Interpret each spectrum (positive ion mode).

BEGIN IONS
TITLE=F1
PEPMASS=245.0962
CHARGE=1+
70.066 95 C4H8N+
98.061 21 C5H8NO+
120.081 100 C8H10N+
125.071 3
131.050 2
153.066 2
154.074 20 C7H10N2O2+•
172.112 7
181.098 36 C9H13N2O2+ (CH4OS lost)
217.134 15
245.096 3 C10H17N2O3S+ precursor
END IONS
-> Likely formula C10H16N2O3S ([M+H]+, ion C10H17N2O3S+). Class: Carboxylic acids and derivatives. Confidence 0.97. tR 1279 s.
Structure candidates for C10H16N2O3S [M+H]+, most likely first: Cyclo(L-Pro-OMet), C[S+]([O-])CCC1NC(=O)C2CCCN2C1=O 0.33; other 0.67

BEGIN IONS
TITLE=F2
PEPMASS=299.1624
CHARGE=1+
55.055 44 C4H7+
57.071 70 C4H9+ (piece *CCCC)
59.894 6
71.086 6
83.086 38 C6H11+
98.985 10 H4O4P+
101.097 60 C6H13O+ (piece *CCOCCCC)
111.045 7
129.847 6
143.011 9 C2H8O5P+
199.074 100 C6H16O5P+ (piece *OP(=O)(O)OCCOCCCC)
236.810 7
260.022 8
299.162 51 C12H28O6P+ precursor
END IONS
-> C12H27O6P, seen as [M+H]+. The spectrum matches Bis(2-butoxyethyl) hydrogen phosphate, CCCCOCCOP(=O)(O)OCCOCCCC (MSI level 2). tR 911 s.

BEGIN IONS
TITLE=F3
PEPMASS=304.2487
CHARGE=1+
55.958 4
58.066 9
69.071 32 C5H9+
91.055 45 C7H7+
103.908 4
104.947 4
111.117 100 C8H15+
159.144 4
168.102 5
185.030 6
198.110 5
199.170 7 C12H23O2+
212.238 21 C14H30N+ (C2H4O4 lost)
238.137 6
END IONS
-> Composition C16H34NO4+; not identified further. Confidence 0.99. tR 926 s.

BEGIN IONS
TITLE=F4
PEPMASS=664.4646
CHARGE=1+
57.071 66 C4H9+
87.045 26 C4H7O2+
89.060 100 C4H9O2+
104.084 5
121.065 22 C8H9O+
131.071 8 C6H11O3+
133.086 68 C6H13O3+
147.081 7 C10H11O+
165.091 8 C10H13O2+
177.113 21 C8H17O4+
195.076 5
219.172 5
227.050 5
233.190 31 C16H25O+
277.217 40 C18H29O2+
456.104 5
647.438 8 C34H63O11+ (NH3 lost)
664.465 7 C34H66NO11+ precursor
END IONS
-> Likely formula C34H62O11 ([M+NH4]+, ion C34H66NO11+). Confidence 0.97. tR 938 s.
Structure candidates for C34H62O11 [M+NH4]+, most likely first: Oxtoxynol-10, CC(C)(C)CC(C)(C)c1ccc(OCCOCCOCCOCCOCCOCCOCCOCCOCCOCCO)cc1 0.48; CCCCCCCCc1ccc(OCCOCCOCCOCCOCCOCCOCCOCCOCCOCCO)cc1 0.10; other 0.42

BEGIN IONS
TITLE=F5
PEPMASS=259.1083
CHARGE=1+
58.072 2
58.957 3
68.050 4
70.066 12 C4H8N+
86.061 4
100.076 12 C5H10NO+
107.050 47 C7H7O+
120.082 4 C8H10N+
125.071 51 C6H9N2O+
146.061 5 C9H8NO+
151.051 6 C7H7N2O2+
152.058 49 C7H8N2O2+•
153.066 100 C7H9N2O2+
203.118 12 C12H15N2O+ (C2O2 lost)
231.113 32 C13H15N2O2+ (CO lost)
241.098 4
251.115 3
259.108 76 C14H15N2O3+ precursor
END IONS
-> Likely formula C14H14N2O3 ([M+H]+, ion C14H15N2O3+). Class: Carboxylic acids and derivatives. Confidence 0.96. tR 1306 s.
Structure candidates for C14H14N2O3 [M+H]+, most likely first: O=C1NC(Cc2ccc(O)cc2)C(=O)N2CCC=C12 0.57; other 0.43

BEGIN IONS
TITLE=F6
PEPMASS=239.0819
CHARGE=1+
70.066 1
73.048 4
89.060 2
91.055 1 C7H7+
91.058 3
94.029 24 C5H4NO+
116.050 1 C8H6N+
118.066 12 C8H8N+
132.959 5
150.969 6
168.081 5 C12H10N+ (C2HNO2 lost)
192.973 2
192.980 2
207.057 1
211.087 3 C13H11N2O+ (CO lost)
221.085 4
225.066 1 C13H9N2O2+ (CH2 lost)
239.082 100 C14H11N2O2+ precursor
END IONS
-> Likely formula C14H10N2O2 ([M+H]+, ion C14H11N2O2+). Confidence 0.92. tR 1291 s.
Structure candidates for C14H10N2O2 [M+H]+, most likely first: 3-benzylpyrrolo[1,2-a]pyrazine-1,4-dione, O=C1N=C(Cc2ccccc2)C(=O)n2cccc21 0.16; other 0.84

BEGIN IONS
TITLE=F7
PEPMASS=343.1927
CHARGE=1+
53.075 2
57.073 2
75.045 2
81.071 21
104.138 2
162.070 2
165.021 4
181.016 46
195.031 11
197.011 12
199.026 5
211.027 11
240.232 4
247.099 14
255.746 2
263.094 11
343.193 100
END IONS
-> No annotation. tR 944 s.

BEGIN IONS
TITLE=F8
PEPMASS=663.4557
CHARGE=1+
57.071 15
109.991 2
122.088 3
147.148 2
154.083 3
216.107 2
327.079 11
383.142 33 C22H24O4P+
439.205 51 C26H32O4P+
495.267 100 C30H40O4P+
551.330 65 C34H48O4P+
607.394 51 C38H56O4P+ (C4H8 lost)
663.455 11 C42H64O4P+ precursor
END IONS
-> Level 2: Tris(2,4-di-tert-butylphenyl)phosphate | C42H63O4P | [M+H]+ | CC(C)(C)c1ccc(OP(=O)(Oc2ccc(C(C)(C)C)cc2C(C)(C)C)Oc2ccc(C(C)(C)C)cc2C(C)(C)C)c(C(C)(C)C)c1. Belongs to Organic acids and derivatives > Organic phosphoric acids and derivatives. tR 1048 s.

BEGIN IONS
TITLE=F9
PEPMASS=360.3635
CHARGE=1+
58.066 16 C3H8N+
70.066 2 C4H8N+
91.055 42 C7H7+
91.123 1
195.789 1
228.801 1
268.301 30 C18H38N+ (C7H8 lost)
279.908 1
310.899 1
349.234 1
360.363 100 C25H46N+ precursor
END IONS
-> [M]+ of C25H46N: Cetalkonium, CCCCCCCCCCCCCCCC[N+](C)(C)Cc1ccccc1, or an isomer much like it. Class: Benzene and substituted derivatives. Confidence 0.97. tR 1027 s.
Structure candidates for C25H46N [M]+, most likely first: Cetalkonium, CCCCCCCCCCCCCCCC[N+](C)(C)Cc1ccccc1 0.97; other 0.03

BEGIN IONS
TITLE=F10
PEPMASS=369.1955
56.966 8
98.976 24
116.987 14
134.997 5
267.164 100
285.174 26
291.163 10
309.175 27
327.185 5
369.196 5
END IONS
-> Not annotated. tR 956 s.

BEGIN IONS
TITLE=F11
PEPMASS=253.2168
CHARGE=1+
55.055 7 C4H7+
57.071 23 C4H9+
67.055 10 C5H7+
69.071 14 C5H9+
71.050 27 C4H7O+
71.086 9 C5H11+
81.071 19 C6H9+
83.086 12 C6H11+
85.102 8 C6H13+
93.071 2
95.086 26 C7H11+
97.102 6 C7H13+
104.993 2
109.102 18 C8H13+
111.117 3
123.118 6 C9H15+
225.222 100 C15H29O+ (CO lost)
239.096 2
END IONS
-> Composition C16H29O2+; not identified further. Class: Fatty Acyls. Confidence 1.00. tR 953 s.

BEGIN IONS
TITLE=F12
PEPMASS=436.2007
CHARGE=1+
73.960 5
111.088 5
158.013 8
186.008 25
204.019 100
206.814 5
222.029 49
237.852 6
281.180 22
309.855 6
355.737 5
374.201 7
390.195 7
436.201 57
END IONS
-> Unassigned. tR 928 s.

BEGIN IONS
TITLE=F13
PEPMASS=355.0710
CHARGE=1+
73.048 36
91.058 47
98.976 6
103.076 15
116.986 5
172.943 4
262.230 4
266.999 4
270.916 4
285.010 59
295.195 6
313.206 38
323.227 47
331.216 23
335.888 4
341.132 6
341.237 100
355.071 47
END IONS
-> Not annotated. tR 1246 s.

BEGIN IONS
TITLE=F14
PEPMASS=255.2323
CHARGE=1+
55.055 41 C4H7+
57.071 100 C4H9+
69.071 80 C5H9+
71.086 64 C5H11+
81.071 72 C6H9+
83.086 95 C6H11+
85.102 48 C6H13+
95.086 62 C7H11+
97.065 41 C6H9O+
97.102 75 C7H13+
109.102 34 C8H13+
111.081 33 C7H11O+
135.117 71 C10H15+
139.112 39 C9H15O+
149.133 70
153.128 32 C10H17O+
219.211 74 C16H27+ (2 H2O lost)
237.222 66 C16H29O+ (H2O lost)
END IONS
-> Composition C16H31O2+; not identified further. Class: Fatty Acyls. Confidence 1.00. tR 921 s.

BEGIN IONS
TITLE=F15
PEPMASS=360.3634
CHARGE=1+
58.066 13 C3H8N+
64.961 1
70.066 7 C4H8N+
79.937 1
91.055 38 C7H7+
136.112 3 C9H14N+
156.913 2
224.932 2
268.300 24 C18H38N+ (C7H8 lost)
360.363 100 C25H46N+ precursor
END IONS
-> [M]+ of C25H46N: Cetalkonium, CCCCCCCCCCCCCCCC[N+](C)(C)Cc1ccccc1, or an isomer much like it. Class: Benzene and substituted derivatives. Confidence 0.95. tR 1007 s.
Structure candidates for C25H46N [M]+, most likely first: Cetalkonium, CCCCCCCCCCCCCCCC[N+](C)(C)Cc1ccccc1 0.95; other 0.05

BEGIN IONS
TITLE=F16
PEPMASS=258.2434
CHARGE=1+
57.071 12 C4H9+
58.066 4 C3H8N+
62.061 9 C2H8NO+
71.086 7 C5H11+
72.045 10 C3H6NO+
85.102 3 C6H13+
86.061 2
90.056 2
212.238 8 C14H30N+ (CH2O2 lost)
230.248 76 C14H32NO+ (CO lost)
240.233 33 C15H30NO+ (H2O lost)
258.243 100 C15H32NO2+ precursor
END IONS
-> Likely formula C15H31NO2 ([M+H]+, ion C15H32NO2+). Class: Carboxylic acids and derivatives. Confidence 0.93. tR 931 s.
Structure candidates for C15H31NO2 [M+H]+, most likely first: CCCCCCCCCCCCN(C=O)CCO (in silico) 0.20; other 0.80

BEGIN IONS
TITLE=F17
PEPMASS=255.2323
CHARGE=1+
55.055 32 C4H7+
57.071 89 C4H9+
69.071 78 C5H9+
71.086 60 C5H11+
81.071 62 C6H9+
83.086 100 C6H11+
85.102 43 C6H13+
93.071 36 C7H9+
95.086 59 C7H11+
97.102 56 C7H13+
107.086 31 C8H11+
121.102 62 C9H13+
135.117 60 C10H15+
149.133 56
153.128 33 C10H17O+
163.149 38
219.211 77 C16H27+ (2 H2O lost)
237.222 44 C16H29O+ (H2O lost)
END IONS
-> Composition C16H31O2+; not identified further. Class: Fatty Acyls. Confidence 1.00. tR 987 s.

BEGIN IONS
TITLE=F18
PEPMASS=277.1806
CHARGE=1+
57.071 14 C4H9+
179.107 8 C11H15O2+ (C6H10O lost)
235.170 100 C15H23O2+ (C2H2O lost)
277.181 98 C17H25O3+ precursor
END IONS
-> Composition C17H25O3+; not identified further. Possibly formed in the source. Confidence 0.99. tR 950 s.

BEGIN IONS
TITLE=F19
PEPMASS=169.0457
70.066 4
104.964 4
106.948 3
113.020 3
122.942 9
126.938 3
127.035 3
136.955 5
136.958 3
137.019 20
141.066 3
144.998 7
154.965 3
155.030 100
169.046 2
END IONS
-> Not annotated. tR 1247 s.

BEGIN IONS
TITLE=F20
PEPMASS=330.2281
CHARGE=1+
57.071 6 C4H9+
70.066 3
71.086 4 C5H11+
84.045 13 C4H6NO+
95.086 5 C7H11+
102.056 21 C4H8NO2+
109.102 5 C8H13+
130.050 72 C5H8NO3+
134.045 9
144.045 10
148.061 100 C5H10NO4+
183.175 8 C12H23O+
313.221 4
330.227 4 C17H32NO5+ precursor
END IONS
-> Level 2: glutamate dodecanoic acid | C17H31NO5 | [M+H]+ | CCCCCCCCCCCC(=O)NC(CCC(=O)O)C(=O)O Chain, branch and double-bond positions are not determined. tR 1261 s.

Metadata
Sample origin: Pseudomonas donghuensis
MS platform: Q Exactive
Preparation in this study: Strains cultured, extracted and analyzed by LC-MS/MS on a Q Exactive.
Sample: strain: HYS
Dataset: Tiny Earth JGI strains Batch 1
Keywords: Tiny Earth, JGI, Antibiotic Discovery
